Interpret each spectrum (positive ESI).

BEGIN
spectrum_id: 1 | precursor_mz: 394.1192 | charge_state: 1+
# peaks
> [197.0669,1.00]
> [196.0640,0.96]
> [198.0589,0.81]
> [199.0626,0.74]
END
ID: No annotation. RT 6.2 min. Energy setting: 30.

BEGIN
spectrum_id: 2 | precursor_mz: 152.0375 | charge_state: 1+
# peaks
> [152.0376,1.00] C4H10NO3S+ precursor
> [70.0652,0.46] C4H8N+ (H2O3S lost)
> [108.0114,0.41] C2H6NO2S+ (C2H4O lost)
> [134.0270,0.14] C4H8NO2S+ (H2O lost)
END
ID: Ion formula C4H10NO3S+; adduct and structure open. Confidence 1.00. RT 6.2 min. Energy setting: 30.

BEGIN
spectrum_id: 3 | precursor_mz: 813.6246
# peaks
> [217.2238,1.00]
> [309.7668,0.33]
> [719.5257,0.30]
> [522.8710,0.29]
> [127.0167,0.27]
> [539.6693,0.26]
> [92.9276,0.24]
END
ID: Unknown. RT 6.2 min. Energy setting: 30.

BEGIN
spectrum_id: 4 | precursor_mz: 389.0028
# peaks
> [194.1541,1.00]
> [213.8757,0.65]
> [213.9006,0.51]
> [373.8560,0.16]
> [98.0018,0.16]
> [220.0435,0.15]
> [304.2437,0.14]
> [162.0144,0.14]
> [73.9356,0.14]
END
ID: No confident match or formula. RT 6.2 min. Energy setting: 30.

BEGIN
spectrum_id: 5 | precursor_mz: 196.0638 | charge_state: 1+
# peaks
> [196.0639,1.00] C6H14NO4S+ precursor
> [100.0757,0.08] C5H10NO+ methylene-morpholinium
> [114.0914,0.03] C6H12NO+ (H2O3S lost)
> [152.0376,0.02] C4H10NO3S+ (C2H4O lost)
> [108.0114,0.01] C2H6NO2S+ (C4H8O2 lost)
> [70.0652,0.01] C4H8N+
END
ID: [M+H]+, C6H13NO4S, O=S(=O)(O)CCN1CCOCC1, MES [level 2]. Belongs to Oxazinanes. May be an in-source fragment of scan 1. RT 6.2 min. Energy setting: 30.

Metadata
Sample origin: Arabidopsis thaliana
Instrument: Thermo Q Exactive HF hybrid Orbitrap
Material: plant tissue
Method: HILIC amide, positive mode
Title: Arabidopsis Nit1 knockout metabolomics
